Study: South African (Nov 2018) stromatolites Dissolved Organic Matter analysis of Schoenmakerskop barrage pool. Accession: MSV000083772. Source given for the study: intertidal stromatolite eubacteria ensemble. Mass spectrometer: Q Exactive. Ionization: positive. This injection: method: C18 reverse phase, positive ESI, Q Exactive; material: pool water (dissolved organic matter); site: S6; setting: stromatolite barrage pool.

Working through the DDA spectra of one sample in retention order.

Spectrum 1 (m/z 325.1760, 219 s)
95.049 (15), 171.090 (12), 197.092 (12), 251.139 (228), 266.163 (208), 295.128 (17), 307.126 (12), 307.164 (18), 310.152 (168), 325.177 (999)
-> Best ion formula, uncertain: C16H25N2O5+. (p = 0.69).
Peaks: 95.049: C6H7O+ | 197.092: C9H13N2O3+ loss of C7H12O2 | 251.139: C13H19N2O3+ loss of C3H6O2 | 266.163: C14H22N2O3+• | 295.128: C14H19N2O5+ loss of C2H6 | 310.152: C15H22N2O5+• | 325.177: C16H25N2O5+ (precursor)

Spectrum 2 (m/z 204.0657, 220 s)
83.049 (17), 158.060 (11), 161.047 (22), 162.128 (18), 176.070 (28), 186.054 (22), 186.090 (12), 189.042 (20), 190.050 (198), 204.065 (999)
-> C11H10NO3+; most likely C11H9NO3 as [M+H]+. No structure assigned. (p = 0.86).
Peaks: 83.049: C5H7O+ loss of C6H3NO2 | 158.060: C10H8NO+ loss of CH2O2 | 161.047: C9H7NO2+• | 176.070: C10H10NO2+ loss of CO | 186.054: C11H8NO2+ loss of H2O | 189.042: C10H7NO3+• | 190.050: C10H8NO3+ loss of CH2 | 204.065: C11H10NO3+ (precursor)

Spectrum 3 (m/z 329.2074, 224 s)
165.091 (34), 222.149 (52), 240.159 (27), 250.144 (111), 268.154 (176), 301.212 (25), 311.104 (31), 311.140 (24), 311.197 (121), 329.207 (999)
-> Best ion formula, uncertain: C16H29N2O5+. (p = 0.63).
Peaks: 165.091: C10H13O2+ loss of C6H16N2O3 | 222.149: C13H20NO2+ loss of C3H9NO3 | 240.159: C13H22NO3+ loss of C3H7NO2 | 250.144: C14H20NO3+ loss of C2H9NO2 | 268.154: C14H22NO4+ loss of C2H7NO | 301.212: C15H29N2O4+ loss of CO | 311.197: C16H27N2O4+ loss of H2O | 329.207: C16H29N2O5+ (precursor)

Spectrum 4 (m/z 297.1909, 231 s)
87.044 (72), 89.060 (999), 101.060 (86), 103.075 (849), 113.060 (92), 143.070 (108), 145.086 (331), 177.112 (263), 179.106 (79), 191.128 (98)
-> C13H29O7+; most likely C13H28O7 as [M+H]+. No structure assigned. (p = 0.95).
Peaks: 87.044: C4H7O2+ | 89.060: C4H9O2+ | 101.060: C5H9O2+ loss of C8H20O5 | 103.075: C5H11O2+ loss of C8H18O5 | 113.060: C6H9O2+ loss of C7H20O5 | 143.070: C7H11O3+ loss of C6H18O4 | 145.086: C7H13O3+ loss of C6H16O4 | 177.112: C8H17O4+ loss of C5H12O3 | 179.106: C11H15O2+ loss of C2H14O5 | 191.128: C9H19O4+ loss of C4H10O3

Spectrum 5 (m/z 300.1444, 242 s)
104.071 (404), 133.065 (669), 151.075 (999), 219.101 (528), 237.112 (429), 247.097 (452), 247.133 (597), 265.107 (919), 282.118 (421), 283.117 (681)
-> Ion formula C14H22NO6+; adduct and structure open. (p = 1.00).
Peaks: 104.071: C4H10NO2+ loss of C10H12O4 | 133.065: C9H9O+ loss of C5H13NO5 | 151.075: C9H11O2+ loss of C5H11NO4 | 219.101: C13H15O3+ loss of CH7NO3 | 237.112: C13H17O4+ loss of CH5NO2 | 247.097: C14H15O4+ loss of 2 H2O + NH3 | 265.107: C14H17O5+ loss of H2O + NH3 | 283.117: C14H19O6+ loss of NH3

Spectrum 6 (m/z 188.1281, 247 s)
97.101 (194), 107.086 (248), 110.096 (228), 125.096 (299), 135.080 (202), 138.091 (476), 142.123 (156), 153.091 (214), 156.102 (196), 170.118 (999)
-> Ion formula C9H18NO3+; adduct and structure open. (p = 0.98).
Candidates for C9H17NO3 [M+H]+, with the chance of each: 9-amino-9-oxononanoic acid, NC(=O)CCCCCCCC(=O)O, p=32% | other, p=68%
Peaks: 97.101: C7H13+ loss of C2H5NO3 | 107.086: C8H11+ loss of CH7NO3 | 110.096: C7H12N+ loss of C2H6O3 | 125.096: C8H13O+ loss of CH5NO2 | 138.091: C8H12NO+ loss of CH6O2 | 142.123: C8H16NO+ loss of CH2O2 | 153.091: C9H13O2+ loss of H2O + NH3 | 156.102: C8H14NO2+ loss of CH4O | 170.118: C9H16NO2+ loss of H2O

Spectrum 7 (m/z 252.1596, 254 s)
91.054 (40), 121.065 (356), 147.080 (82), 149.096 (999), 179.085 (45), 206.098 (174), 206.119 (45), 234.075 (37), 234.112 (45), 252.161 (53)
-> Ion formula C14H22NO3+; adduct and structure open. (p = 1.00).
Peaks: 91.054: C7H7+ loss of C7H15NO3 | 121.065: C8H9O+ loss of C6H13NO2 | 147.080: C10H11O+ loss of C4H11NO2 | 149.096: C10H13O+ loss of C4H9NO2 | 252.161: C14H22NO3+ (precursor)

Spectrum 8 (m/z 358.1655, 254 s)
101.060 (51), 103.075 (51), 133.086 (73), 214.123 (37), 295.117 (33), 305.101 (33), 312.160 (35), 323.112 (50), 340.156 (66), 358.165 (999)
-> Ion formula C20H24NO5+; adduct and structure open. (p = 0.94).
Peaks: 101.060: C5H9O2+ | 103.075: C5H11O2+ | 214.123: C14H16NO+ loss of C6H8O4 | 312.160: C19H22NO3+ loss of CH2O2 | 358.165: C20H24NO5+ (precursor)
